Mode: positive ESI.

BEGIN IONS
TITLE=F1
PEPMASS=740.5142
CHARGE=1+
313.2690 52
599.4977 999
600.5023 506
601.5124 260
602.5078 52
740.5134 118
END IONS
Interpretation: phosphatidylethanolamine; PE 36:4; C41H74NO8P; [M+H]+. Retention time: 9.9 min.
Peak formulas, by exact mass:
m/z 740.5134 C41H75NO8P+ (precursor)
m/z 601.5124 C39H69O4+
m/z 599.4977 C39H67O4+

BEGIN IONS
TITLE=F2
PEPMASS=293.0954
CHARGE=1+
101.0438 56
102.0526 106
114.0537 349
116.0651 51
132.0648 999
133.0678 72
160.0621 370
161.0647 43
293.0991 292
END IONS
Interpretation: EDTA, O=C(O)CN(CCN(CC(=O)O)CC(=O)O)CC(=O)O; C10H16N2O8, [M+H]+. No standard was run. Class: Carboxylic acids and derivatives. Confidence 0.95. Retention time: 4.6 min.
Chance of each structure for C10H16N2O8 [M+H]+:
EDTA, O=C(O)CN(CCN(CC(=O)O)CC(=O)O)CC(=O)O 95%
none of these 5%
Peak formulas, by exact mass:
m/z 293.0991 C10H17N2O8+ (precursor)
m/z 160.0621 C9H8N2O+•
m/z 132.0648 C5H10NO3+
m/z 114.0537 C5H8NO2+

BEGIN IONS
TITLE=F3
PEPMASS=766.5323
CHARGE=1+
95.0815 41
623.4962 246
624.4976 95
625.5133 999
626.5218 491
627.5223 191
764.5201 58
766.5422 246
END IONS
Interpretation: Fragments are those of a phosphatidylethanolamine. Mass fits PE 38:5, C43H76NO8P, as [M+H]+. Retention time: 10.6 min.
Peak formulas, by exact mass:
m/z 766.5422 C43H77NO8P+ (precursor)
m/z 626.5218 C37H73NO4P+

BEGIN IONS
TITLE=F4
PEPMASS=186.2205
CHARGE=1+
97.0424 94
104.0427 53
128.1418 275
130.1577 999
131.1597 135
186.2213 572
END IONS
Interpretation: The ion is C12H28N+. Class: Organonitrogen compounds. Confidence 0.92. Retention time: 7.5 min.
Peak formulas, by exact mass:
m/z 186.2213 C12H28N+ (precursor)
m/z 130.1577 C8H20N+ (loss of C4H8)
m/z 128.1418 C8H18N+ (loss of C4H10)

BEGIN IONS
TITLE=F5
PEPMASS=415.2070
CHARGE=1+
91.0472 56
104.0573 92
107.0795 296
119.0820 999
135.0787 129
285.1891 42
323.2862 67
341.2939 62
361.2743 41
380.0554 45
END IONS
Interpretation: The ion is C22H32NaO6+. Confidence 0.95. Retention time: 8.8 min.
Peak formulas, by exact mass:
m/z 135.0787 C9H11O+

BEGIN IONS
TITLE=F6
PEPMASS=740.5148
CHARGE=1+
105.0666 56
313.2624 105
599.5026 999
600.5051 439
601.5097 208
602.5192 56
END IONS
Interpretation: Fragments are those of a phosphatidylethanolamine. Mass fits PE 36:4, C41H74NO8P, as [M+H]+. Retention time: 8.8 min.
Peak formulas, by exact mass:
m/z 599.5026 C39H67O4+

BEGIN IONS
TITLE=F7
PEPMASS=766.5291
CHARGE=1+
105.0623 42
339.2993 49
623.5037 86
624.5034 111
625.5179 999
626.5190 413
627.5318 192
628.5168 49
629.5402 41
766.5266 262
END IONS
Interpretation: PE 38:5, C43H76NO8P, [M+H]+; phosphatidylethanolamine by its class-specific fragments. Retention time: 11.2 min.
Peak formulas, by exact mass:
m/z 766.5266 C43H77NO8P+ (precursor)
m/z 627.5318 C41H71O4+
m/z 625.5179 C41H69O4+
m/z 623.5037 C41H67O4+

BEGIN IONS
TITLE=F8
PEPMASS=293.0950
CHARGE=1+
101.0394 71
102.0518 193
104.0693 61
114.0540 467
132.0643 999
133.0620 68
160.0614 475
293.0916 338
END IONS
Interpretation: EDTA, O=C(O)CN(CCN(CC(=O)O)CC(=O)O)CC(=O)O; C10H16N2O8, [M+H]+. No standard was run. Class: Carboxylic acids and derivatives. Confidence 0.93. Retention time: 4.4 min.
Chance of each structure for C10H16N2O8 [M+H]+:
EDTA, O=C(O)CN(CCN(CC(=O)O)CC(=O)O)CC(=O)O 93%
none of these 7%
Peak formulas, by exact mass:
m/z 160.0614 C9H8N2O+•
m/z 132.0643 C5H10NO3+
m/z 114.0540 C5H8NO2+
m/z 104.0693 C4H10NO2+

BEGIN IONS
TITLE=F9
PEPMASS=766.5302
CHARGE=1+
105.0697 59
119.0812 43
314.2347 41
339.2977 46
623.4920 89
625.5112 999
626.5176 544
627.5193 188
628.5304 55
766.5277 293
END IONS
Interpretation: Fragments are those of a phosphatidylethanolamine. Mass fits PE 38:5, C43H76NO8P, as [M+H]+. Sum composition; the individual chains are not resolved. Retention time: 11.1 min.
Peak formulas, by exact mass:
m/z 105.0697 C8H9+

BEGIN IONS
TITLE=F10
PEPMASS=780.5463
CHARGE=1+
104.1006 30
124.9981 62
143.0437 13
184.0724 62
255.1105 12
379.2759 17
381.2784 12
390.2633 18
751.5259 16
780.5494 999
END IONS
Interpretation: [M+H]+ of PC 36:5, C44H78NO8P (rule-based lipid annotation). Retention time: 11.2 min.
Peak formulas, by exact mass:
m/z 780.5494 C44H79NO8P+ (precursor)
m/z 751.5259 C43H76O8P+ (loss of CH3N)
m/z 390.2633 C23H36NO4+
m/z 381.2784 C26H37O2+
m/z 184.0724 C5H15NO4P+
m/z 124.9981 C2H6O4P+

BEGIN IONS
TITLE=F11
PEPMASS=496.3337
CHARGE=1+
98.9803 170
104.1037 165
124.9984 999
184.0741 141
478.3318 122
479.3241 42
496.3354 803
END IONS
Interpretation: The ion is C24H51NO7P+. Class: Glycerophospholipids. Confidence 0.98. Retention time: 9.6 min.
Peak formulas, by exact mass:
m/z 496.3354 C24H51NO7P+ (precursor)
m/z 184.0741 C12H10NO+
m/z 124.9984 C2H6O4P+

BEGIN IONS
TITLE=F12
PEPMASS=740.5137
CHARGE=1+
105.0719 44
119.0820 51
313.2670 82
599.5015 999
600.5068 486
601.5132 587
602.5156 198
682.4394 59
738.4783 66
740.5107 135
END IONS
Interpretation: Level 3: PE 36:4 | C41H74NO8P | [M+H]+. Retention time: 10.4 min.
Peak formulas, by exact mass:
m/z 740.5107 C41H75NO8P+ (precursor)
m/z 682.4394 C37H65NO8P+ (loss of C4H10)
m/z 601.5132 C39H69O4+
m/z 599.5015 C39H67O4+

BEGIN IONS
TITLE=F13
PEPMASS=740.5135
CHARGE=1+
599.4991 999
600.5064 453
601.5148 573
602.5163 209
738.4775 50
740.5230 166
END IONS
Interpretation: phosphatidylethanolamine; PE 36:4; C41H74NO8P; [M+H]+. Sum composition; the individual chains are not resolved. Retention time: 10.4 min.
Peak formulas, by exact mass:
m/z 740.5230 C41H75NO8P+ (precursor)
m/z 601.5148 C39H69O4+
m/z 600.5064 C35H71NO4P+
m/z 599.4991 C39H67O4+

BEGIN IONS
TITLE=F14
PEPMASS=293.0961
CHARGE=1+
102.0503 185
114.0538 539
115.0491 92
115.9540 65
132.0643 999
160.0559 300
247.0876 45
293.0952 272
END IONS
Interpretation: EDTA, O=C(O)CN(CCN(CC(=O)O)CC(=O)O)CC(=O)O; C10H16N2O8, [M+H]+. No standard was run. Class: Carboxylic acids and derivatives. Confidence 0.93. Retention time: 6.2 min.
Chance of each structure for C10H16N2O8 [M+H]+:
EDTA, O=C(O)CN(CCN(CC(=O)O)CC(=O)O)CC(=O)O 93%
none of these 7%
Peak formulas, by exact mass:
m/z 293.0952 C10H17N2O8+ (precursor)
m/z 132.0643 C5H10NO3+
m/z 115.0491 C4H7N2O2+
m/z 114.0538 C5H8NO2+

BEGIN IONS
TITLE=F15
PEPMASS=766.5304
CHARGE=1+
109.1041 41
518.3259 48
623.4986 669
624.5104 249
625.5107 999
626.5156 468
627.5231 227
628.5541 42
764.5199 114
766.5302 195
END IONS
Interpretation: PE 38:5, C43H76NO8P, [M+H]+; phosphatidylethanolamine by its class-specific fragments. Retention time: 9.9 min.
Peak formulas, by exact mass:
m/z 766.5302 C43H77NO8P+ (precursor)
m/z 624.5104 C37H71NO4P+

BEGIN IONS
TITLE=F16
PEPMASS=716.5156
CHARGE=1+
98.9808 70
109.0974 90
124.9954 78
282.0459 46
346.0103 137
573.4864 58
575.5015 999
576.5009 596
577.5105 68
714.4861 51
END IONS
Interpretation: Lipid: PE 34:2 (C39H74NO8P, [M+H]+). Retention time: 9.1 min.
Peak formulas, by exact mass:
m/z 575.5015 C37H67O4+
m/z 573.4864 C37H65O4+

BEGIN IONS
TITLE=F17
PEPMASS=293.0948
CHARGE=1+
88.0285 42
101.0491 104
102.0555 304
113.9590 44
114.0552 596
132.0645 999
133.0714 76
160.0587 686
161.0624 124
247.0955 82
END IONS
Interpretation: EDTA, O=C(O)CN(CCN(CC(=O)O)CC(=O)O)CC(=O)O; C10H16N2O8, [M+H]+. No standard was run. Class: Carboxylic acids and derivatives. Confidence 0.93. Retention time: 4.9 min.
Chance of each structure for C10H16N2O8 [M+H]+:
EDTA, O=C(O)CN(CCN(CC(=O)O)CC(=O)O)CC(=O)O 93%
none of these 7%
Peak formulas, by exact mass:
m/z 160.0587 C6H10NO4+ (piece *CCN(CC(=O)O)CC(=O)O)
m/z 132.0645 C5H10NO3+
m/z 114.0552 C5H8NO2+

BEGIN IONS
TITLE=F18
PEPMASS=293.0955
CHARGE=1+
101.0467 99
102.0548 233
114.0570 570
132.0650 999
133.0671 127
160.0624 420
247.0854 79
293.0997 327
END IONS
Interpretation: EDTA, O=C(O)CN(CCN(CC(=O)O)CC(=O)O)CC(=O)O; C10H16N2O8, [M+H]+. No standard was run. Class: Carboxylic acids and derivatives. Confidence 0.94. Retention time: 4.9 min.
Chance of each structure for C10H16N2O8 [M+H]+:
EDTA, O=C(O)CN(CCN(CC(=O)O)CC(=O)O)CC(=O)O 94%
none of these 6%
Peak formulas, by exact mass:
m/z 160.0624 C9H8N2O+•
m/z 132.0650 C5H10NO3+
m/z 102.0548 C4H8NO2+

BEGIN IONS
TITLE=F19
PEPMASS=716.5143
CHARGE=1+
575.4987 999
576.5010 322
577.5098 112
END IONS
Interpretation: PE 34:2, C39H74NO8P, [M+H]+; phosphatidylethanolamine by its class-specific fragments. Retention time: 9.9 min.
Peak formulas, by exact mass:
m/z 575.4987 C37H67O4+

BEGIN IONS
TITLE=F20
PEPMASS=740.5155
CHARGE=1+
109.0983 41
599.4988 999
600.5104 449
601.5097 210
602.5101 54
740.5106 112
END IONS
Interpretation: Lipid: PE 36:4 (C41H74NO8P, [M+H]+). Retention time: 8.7 min.
Peak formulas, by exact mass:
m/z 740.5106 C41H75NO8P+ (precursor)
m/z 600.5104 C35H71NO4P+
m/z 599.4988 C39H67O4+

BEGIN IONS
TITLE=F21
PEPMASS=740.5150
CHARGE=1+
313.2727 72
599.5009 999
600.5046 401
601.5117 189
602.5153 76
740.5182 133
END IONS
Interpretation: PE 36:4, C41H74NO8P, [M+H]+; phosphatidylethanolamine by its class-specific fragments. Retention time: 9.3 min.
Peak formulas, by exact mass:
m/z 740.5182 C41H75NO8P+ (precursor)
m/z 601.5117 C39H69O4+
m/z 599.5009 C39H67O4+
m/z 313.2727 C19H37O3+

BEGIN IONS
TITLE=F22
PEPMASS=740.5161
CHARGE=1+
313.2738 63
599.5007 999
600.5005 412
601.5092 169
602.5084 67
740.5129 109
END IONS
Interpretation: phosphatidylethanolamine; PE 36:4; C41H74NO8P; [M+H]+. Retention time: 9.8 min.
Peak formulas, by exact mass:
m/z 602.5084 C38H68NO4+
m/z 599.5007 C39H67O4+

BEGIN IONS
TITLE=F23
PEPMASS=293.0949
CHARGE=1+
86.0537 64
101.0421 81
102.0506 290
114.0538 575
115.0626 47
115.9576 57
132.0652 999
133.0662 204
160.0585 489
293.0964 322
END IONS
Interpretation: EDTA, O=C(O)CN(CCN(CC(=O)O)CC(=O)O)CC(=O)O; C10H16N2O8, [M+H]+. No standard was run. Class: Carboxylic acids and derivatives. Confidence 0.94. Retention time: 5.0 min.
Chance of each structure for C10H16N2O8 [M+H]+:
EDTA, O=C(O)CN(CCN(CC(=O)O)CC(=O)O)CC(=O)O 94%
none of these 6%
Peak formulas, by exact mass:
m/z 293.0964 C10H17N2O8+ (precursor)
m/z 160.0585 C6H10NO4+ (piece *CCN(CC(=O)O)CC(=O)O)
m/z 132.0652 C5H10NO3+
m/z 114.0538 C5H8NO2+

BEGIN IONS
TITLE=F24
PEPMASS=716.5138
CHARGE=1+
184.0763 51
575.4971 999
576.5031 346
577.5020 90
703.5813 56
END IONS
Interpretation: The ion is C39H75NO8P+. Class: Glycerophospholipids. Confidence 0.97. Retention time: 10.4 min.
Peak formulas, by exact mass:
m/z 575.4971 C37H67O4+

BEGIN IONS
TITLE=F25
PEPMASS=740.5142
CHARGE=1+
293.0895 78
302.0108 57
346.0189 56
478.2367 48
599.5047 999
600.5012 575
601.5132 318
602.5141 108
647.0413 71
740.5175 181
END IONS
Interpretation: [M+H]+ of PE 36:4, C41H74NO8P (rule-based lipid annotation). Only the total of carbons and double bonds is known. Retention time: 8.6 min.
Peak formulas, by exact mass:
m/z 740.5175 C41H75NO8P+ (precursor)
m/z 601.5132 C39H69O4+

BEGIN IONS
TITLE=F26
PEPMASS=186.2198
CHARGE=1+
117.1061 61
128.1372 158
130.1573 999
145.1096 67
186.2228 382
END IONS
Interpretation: The ion is C12H28N+. Class: Organonitrogen compounds. Confidence 1.00. Retention time: 7.4 min.
Peak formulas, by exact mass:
m/z 130.1573 C8H20N+ (loss of C4H8)

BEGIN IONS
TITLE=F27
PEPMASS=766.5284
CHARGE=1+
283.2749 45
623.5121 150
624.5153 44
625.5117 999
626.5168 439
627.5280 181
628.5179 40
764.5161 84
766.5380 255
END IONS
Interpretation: Lipid: PE 38:5 (C43H76NO8P, [M+H]+). Retention time: 11.2 min.
Peak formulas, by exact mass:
m/z 766.5380 C43H77NO8P+ (precursor)
m/z 627.5280 C41H71O4+
m/z 623.5121 C38H72O4P+

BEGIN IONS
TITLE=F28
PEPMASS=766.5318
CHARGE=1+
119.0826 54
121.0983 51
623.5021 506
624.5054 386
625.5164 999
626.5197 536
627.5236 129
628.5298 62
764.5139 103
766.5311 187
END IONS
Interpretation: Lipid: PE 38:5 (C43H76NO8P, [M+H]+). Retention time: 10.0 min.
Peak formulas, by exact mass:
m/z 766.5311 C43H77NO8P+ (precursor)
m/z 626.5197 C37H73NO4P+
m/z 625.5164 C41H69O4+
m/z 624.5054 C37H71NO4P+
m/z 623.5021 C41H67O4+

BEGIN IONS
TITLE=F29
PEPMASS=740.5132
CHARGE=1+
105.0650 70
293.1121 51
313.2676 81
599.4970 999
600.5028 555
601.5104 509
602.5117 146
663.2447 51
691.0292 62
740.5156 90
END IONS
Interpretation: [M+H]+ of PE 36:4, C41H74NO8P (rule-based lipid annotation). Retention time: 8.5 min.
Peak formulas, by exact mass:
m/z 740.5156 C41H75NO8P+ (precursor)
m/z 599.4970 C39H67O4+
m/z 293.1121 C12H22O6P+

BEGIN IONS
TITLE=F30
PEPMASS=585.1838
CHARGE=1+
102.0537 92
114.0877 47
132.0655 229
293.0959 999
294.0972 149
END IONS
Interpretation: The ion is C20H33N4O16+. Class: Carboxylic acids and derivatives. Confidence 0.98. Retention time: 4.3 min.
Peak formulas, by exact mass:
m/z 293.0959 C10H17N2O8+
m/z 132.0655 C5H10NO3+
m/z 102.0537 C4H8NO2+

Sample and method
Source: Homo sapiens
MS platform: micrOTOF-Q II
Study design: Cells infected with SARS-CoV-2 are studied by metabolomics and lipidomics using HPLC-MS to find biomarkers of the inflammatory condition.
Title: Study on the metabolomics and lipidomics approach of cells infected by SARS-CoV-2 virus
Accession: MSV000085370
